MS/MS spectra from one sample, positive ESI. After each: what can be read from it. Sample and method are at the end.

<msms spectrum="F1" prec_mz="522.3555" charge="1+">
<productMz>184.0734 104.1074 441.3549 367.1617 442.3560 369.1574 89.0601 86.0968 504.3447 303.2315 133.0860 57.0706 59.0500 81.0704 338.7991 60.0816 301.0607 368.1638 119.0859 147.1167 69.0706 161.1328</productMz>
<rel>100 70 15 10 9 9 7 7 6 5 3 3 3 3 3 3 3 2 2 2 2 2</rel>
<ann>"C5H15NO4P+" "C5H14NO+" "" "" "" "" "" "C5H12N+" "" "" "" "" "" "" "" "" "" "" "" "" "" ""</ann>
</msms>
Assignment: [M+H]+ of LPC 18:1, C26H52NO7P (rule-based lipid annotation). It comes off at 1753 s.

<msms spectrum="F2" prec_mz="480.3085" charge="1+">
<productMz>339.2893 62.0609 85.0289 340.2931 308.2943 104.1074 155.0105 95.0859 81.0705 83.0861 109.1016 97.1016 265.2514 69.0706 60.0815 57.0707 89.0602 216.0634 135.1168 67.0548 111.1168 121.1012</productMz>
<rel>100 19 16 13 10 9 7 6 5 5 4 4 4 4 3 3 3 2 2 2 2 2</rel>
<ann>"" "C2H8NO+" "C4H5O2+" "" "" "" "C3H8O5P+" "C7H11+" "C6H9+" "C6H11+" "C8H13+" "C7H13+" "" "" "" "" "" "" "" "" "" ""</ann>
</msms>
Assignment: Fragments are those of a lysophosphatidylethanolamine. Mass fits LPE 18:1, C23H46NO7P, as [M+H]+. It comes off at 1754 s.

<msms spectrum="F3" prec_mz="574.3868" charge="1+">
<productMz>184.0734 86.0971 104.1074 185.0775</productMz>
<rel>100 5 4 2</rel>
<ann>"C5H15NO4P+" "C5H12N+" "" ""</ann>
</msms>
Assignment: lysophosphatidylcholine; LPC 22:3; C30H56NO7P; [M+H]+. It comes off at 1757 s.

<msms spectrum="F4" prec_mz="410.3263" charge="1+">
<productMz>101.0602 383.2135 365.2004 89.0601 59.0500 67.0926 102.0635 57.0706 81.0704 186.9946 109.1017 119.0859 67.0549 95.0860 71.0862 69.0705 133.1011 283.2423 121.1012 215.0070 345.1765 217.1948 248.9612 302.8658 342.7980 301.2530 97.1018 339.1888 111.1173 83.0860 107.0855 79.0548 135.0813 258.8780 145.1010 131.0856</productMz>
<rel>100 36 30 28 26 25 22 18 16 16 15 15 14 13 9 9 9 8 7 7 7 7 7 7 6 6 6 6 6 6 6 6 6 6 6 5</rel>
<ann>"C5H9O2+" "" "" "" "C3H7O+" "" "" "C4H9+" "C6H9+" "" "C8H13+" "C9H11+" "C5H7+" "C7H11+" "C5H11+" "C5H9+" "C10H13+" "C21H31+" "C9H13+" "" "" "" "" "" "" "C21H33O+" "C7H13+" "" "C8H15+" "C6H11+" "C8H11+" "C6H7+" "C9H11O+" "" "C11H13+" "C10H11+"</ann>
</msms>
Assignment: Likely formula C24H40O4 ([M+NH4]+, ion C24H44NO4+). It comes off at 1757 s.

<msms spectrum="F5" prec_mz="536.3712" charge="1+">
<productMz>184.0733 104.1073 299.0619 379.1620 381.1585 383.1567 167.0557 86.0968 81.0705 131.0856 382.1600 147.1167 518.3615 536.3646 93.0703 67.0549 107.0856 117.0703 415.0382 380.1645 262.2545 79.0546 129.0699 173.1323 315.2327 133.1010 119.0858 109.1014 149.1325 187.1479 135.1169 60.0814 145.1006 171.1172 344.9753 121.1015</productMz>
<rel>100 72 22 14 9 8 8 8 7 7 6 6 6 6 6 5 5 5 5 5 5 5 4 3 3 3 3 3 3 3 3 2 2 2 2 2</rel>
<ann>"C5H15NO4P+" "C5H14NO+" "" "" "" "" "" "C5H12N+" "C6H9+" "C10H11+" "" "C11H15+" "C27H53NO6P+" "" "C7H9+" "C5H7+" "C8H11+" "C9H9+" "" "" "C18H32N+" "C6H7+" "C10H9+" "" "" "" "" "" "" "" "" "" "" "" "" ""</ann>
</msms>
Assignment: lysophosphatidylcholine; LPC 19:1; C27H54NO7P; [M+H]+. The chain is known only by its carbons and double bonds. It comes off at 1758 s.

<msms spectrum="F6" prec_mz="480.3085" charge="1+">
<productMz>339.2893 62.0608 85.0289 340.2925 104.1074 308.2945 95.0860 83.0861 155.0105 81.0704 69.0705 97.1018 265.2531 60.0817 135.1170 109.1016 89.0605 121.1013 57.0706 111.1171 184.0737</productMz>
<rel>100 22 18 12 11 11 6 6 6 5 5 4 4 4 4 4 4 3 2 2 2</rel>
<ann>"" "C2H8NO+" "C4H5O2+" "" "" "" "C7H11+" "C6H11+" "C3H8O5P+" "C6H9+" "C5H9+" "C7H13+" "C18H33O+" "" "" "" "" "" "" "" ""</ann>
</msms>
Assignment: Fragments are those of a lysophosphatidylethanolamine. Mass fits LPE 18:1, C23H46NO7P, as [M+H]+. It comes off at 1759 s.

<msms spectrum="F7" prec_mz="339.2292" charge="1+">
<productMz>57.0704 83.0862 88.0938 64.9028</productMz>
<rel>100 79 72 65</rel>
<ann>"C4H9+" "C6H11+" "" ""</ann>
</msms>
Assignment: The ion is C21H32NaO2+. This ion alone may not settle the call. It comes off at 1760 s.

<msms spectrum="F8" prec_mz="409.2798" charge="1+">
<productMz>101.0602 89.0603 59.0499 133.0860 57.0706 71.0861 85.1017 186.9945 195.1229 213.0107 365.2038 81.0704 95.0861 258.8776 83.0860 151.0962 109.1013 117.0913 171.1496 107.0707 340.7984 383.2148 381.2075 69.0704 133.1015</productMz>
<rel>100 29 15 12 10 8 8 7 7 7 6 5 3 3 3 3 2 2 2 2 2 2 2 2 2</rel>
<ann>"C5H9O2+" "C4H9O2+" "C3H7O+" "C6H13O3+" "C4H9+" "C5H11+" "C6H13+" "" "C8H19O5+" "" "" "C6H9+" "" "" "" "" "" "" "" "" "" "" "" "" ""</ann>
</msms>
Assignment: Likely formula C20H40O8 ([M+H]+, ion C20H41O8+). It comes off at 1761 s.

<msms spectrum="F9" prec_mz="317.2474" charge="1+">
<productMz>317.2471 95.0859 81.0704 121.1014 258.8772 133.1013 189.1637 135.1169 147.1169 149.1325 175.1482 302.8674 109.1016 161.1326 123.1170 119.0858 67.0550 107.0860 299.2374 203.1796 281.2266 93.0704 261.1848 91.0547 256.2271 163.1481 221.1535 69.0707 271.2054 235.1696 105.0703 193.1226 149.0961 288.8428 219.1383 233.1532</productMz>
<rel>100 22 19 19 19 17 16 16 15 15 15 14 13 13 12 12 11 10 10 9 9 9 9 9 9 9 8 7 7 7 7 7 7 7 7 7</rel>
<ann>"precursor" "C7H11+" "C6H9+" "C9H13+" "" "C10H13+" "C14H21+" "C10H15+" "C11H15+" "C11H17+" "C13H19+" "" "C8H13+" "C12H17+" "C9H15+" "C9H11+" "C5H7+" "C8H11+" "C21H31O+" "C15H23+" "C21H29+" "C7H9+" "C17H25O2+" "C7H7+" "" "C12H19+" "C14H21O2+" "C5H9+" "" "C15H23O2+" "C8H9+" "C12H17O2+" "C10H13O+" "" "C14H19O2+" ""</ann>
</msms>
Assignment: The ion is C21H33O2+. It comes off at 1761 s.

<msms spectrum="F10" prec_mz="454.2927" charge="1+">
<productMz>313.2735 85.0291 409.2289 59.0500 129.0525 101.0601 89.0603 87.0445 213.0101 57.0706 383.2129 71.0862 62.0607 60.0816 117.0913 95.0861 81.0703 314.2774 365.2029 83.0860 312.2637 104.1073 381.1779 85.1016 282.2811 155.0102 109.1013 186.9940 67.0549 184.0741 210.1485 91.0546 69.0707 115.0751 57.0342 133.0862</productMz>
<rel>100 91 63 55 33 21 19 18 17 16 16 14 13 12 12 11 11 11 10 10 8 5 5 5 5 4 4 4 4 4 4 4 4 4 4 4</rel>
<ann>"" "C4H5O2+" "" "C3H7O+" "" "C5H9O2+" "C4H9O2+" "C4H7O2+" "" "C4H9+" "" "C5H11+" "C2H8NO+" "" "C6H13O2+" "C7H11+" "C6H9+" "" "" "C6H11+" "" "" "" "C6H13+" "C18H36NO+" "C3H8O5P+" "C8H13+" "" "C5H7+" "" "" "" "" "" "" ""</ann>
</msms>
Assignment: LPE 16:0, C21H44NO7P, [M+H]+; lysophosphatidylethanolamine by its class-specific fragments. It comes off at 1763 s.

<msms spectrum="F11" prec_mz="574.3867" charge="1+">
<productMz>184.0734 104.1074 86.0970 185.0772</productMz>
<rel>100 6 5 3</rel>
<ann>"C5H15NO4P+" "C5H14NO+" "C5H12N+" ""</ann>
</msms>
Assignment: Lipid: LPC 22:3 (C30H56NO7P, [M+H]+). It comes off at 1763 s.

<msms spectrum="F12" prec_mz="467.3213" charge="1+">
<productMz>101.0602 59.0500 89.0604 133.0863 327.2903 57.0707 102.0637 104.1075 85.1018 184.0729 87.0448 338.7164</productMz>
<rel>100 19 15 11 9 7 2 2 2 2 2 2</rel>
<ann>"C5H9O2+" "C3H7O+" "C4H9O2+" "C6H13O3+" "C20H39O3+" "C4H9+" "" "" "" "" "" ""</ann>
</msms>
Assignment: Likely formula C23H46O9 ([M+H]+, ion C23H47O9+). It comes off at 1763 s.
Chance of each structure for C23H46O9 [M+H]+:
CC(=O)OC(C)COC(C)COC(C)COC(C)COC(C)COC(C)COC(C)CO (in silico), p=0.10
CC(=O)OCC(C)OCC(C)OCC(C)OCC(C)OCC(C)OCC(C)OCC(C)O (in silico), p=0.04
none of these, p=0.86

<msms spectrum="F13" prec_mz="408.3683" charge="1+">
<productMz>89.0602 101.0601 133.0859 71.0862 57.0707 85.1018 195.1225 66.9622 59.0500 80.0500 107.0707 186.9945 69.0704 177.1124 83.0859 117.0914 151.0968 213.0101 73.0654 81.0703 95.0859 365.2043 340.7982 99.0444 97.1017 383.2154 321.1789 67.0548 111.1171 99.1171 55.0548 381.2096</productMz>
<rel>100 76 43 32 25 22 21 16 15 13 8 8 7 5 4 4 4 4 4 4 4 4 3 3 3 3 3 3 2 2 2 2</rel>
<ann>"" "C5H9O2+" "" "C5H11+" "C4H9+" "C6H13+" "C8H19O5+" "" "C3H7O+" "" "C4H11O3+" "" "C5H9+" "" "C6H11+" "C6H13O2+" "C6H15O4+" "" "C4H9O+" "" "" "" "" "" "" "" "" "" "" "" "" ""</ann>
</msms>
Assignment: Likely formula C22H46O5 ([M+NH4]+, ion C22H50NO5+). It comes off at 1764 s.
Chance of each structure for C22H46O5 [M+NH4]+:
2-[2-[2-(2-tetradecoxyethoxy)ethoxy]ethoxy]ethanol, CCCCCCCCCCCCCCOCCOCCOCCOCCO, p=0.45
none of these, p=0.55

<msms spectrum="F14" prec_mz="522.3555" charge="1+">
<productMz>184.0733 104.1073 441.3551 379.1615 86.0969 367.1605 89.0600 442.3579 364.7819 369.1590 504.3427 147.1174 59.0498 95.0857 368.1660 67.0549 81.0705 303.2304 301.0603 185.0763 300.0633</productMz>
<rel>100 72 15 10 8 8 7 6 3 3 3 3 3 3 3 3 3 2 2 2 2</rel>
<ann>"C5H15NO4P+" "C5H14NO+" "" "" "C5H12N+" "" "" "" "" "" "" "" "" "" "" "" "" "" "" "" ""</ann>
</msms>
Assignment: [M+H]+ of LPC 18:1, C26H52NO7P (rule-based lipid annotation). It comes off at 1765 s.

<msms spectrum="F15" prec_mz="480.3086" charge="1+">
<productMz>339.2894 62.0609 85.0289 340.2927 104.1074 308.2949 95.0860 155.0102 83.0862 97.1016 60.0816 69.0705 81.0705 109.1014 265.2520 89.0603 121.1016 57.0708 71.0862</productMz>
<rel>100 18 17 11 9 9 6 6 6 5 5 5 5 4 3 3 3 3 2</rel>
<ann>"" "C2H8NO+" "C4H5O2+" "" "" "C20H38NO+" "C7H11+" "C3H8O5P+" "C6H11+" "C7H13+" "" "C5H9+" "C6H9+" "" "" "" "" "" ""</ann>
</msms>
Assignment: lysophosphatidylethanolamine; LPE 18:1; C23H46NO7P; [M+H]+. It comes off at 1765 s.

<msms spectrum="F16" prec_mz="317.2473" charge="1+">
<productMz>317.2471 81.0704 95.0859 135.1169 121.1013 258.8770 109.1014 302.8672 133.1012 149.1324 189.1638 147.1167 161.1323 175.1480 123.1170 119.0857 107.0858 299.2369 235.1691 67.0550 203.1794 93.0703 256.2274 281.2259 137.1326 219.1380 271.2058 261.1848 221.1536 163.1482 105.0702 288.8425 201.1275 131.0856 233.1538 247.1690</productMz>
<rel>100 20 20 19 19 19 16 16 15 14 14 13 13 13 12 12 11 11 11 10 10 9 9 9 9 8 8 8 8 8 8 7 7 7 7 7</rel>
<ann>"precursor" "C6H9+" "C7H11+" "C10H15+" "C9H13+" "" "C8H13+" "" "C10H13+" "C11H17+" "C14H21+" "C11H15+" "C12H17+" "C13H19+" "C9H15+" "C9H11+" "C8H11+" "" "C15H23O2+" "C5H7+" "C15H23+" "C7H9+" "" "" "C10H17+" "C14H19O2+" "C19H27O+" "" "C14H21O2+" "C12H19+" "C8H9+" "" "C14H17O+" "C10H11+" "C15H21O2+" ""</ann>
</msms>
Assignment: The ion is C21H33O2+. It comes off at 1767 s.

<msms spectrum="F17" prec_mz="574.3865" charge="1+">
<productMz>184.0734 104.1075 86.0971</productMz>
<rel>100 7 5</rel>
<ann>"C5H15NO4P+" "C5H14NO+" "C5H12N+"</ann>
</msms>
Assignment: Fragments are those of a lysophosphatidylcholine. Mass fits LPC 22:3, C30H56NO7P, as [M+H]+. It comes off at 1769 s.

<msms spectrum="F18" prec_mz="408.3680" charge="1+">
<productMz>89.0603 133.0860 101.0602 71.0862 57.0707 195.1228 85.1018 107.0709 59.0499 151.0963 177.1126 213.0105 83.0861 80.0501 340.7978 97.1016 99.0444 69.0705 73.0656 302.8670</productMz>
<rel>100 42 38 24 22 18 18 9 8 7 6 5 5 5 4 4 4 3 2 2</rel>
<ann>"" "" "C5H9O2+" "C5H11+" "C4H9+" "C8H19O5+" "C6H13+" "C4H11O3+" "C3H7O+" "C6H15O4+" "" "" "C6H11+" "" "" "C7H13+" "" "" "" ""</ann>
</msms>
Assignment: Likely formula C22H46O5 ([M+NH4]+, ion C22H50NO5+). It comes off at 1770 s.
Chance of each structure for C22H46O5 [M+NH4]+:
2-[2-[2-(2-tetradecoxyethoxy)ethoxy]ethoxy]ethanol, CCCCCCCCCCCCCCOCCOCCOCCOCCO, p=0.45
none of these, p=0.55

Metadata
Sample origin: Bathymodiolus childressi
Mass spectrometer: Q Exactive
Study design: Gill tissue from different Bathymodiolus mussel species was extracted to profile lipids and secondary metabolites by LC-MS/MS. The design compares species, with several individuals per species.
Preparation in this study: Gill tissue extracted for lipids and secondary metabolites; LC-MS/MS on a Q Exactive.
Material: gill tissue
Study: Bathymodiolus comp
Keywords: metabolomics
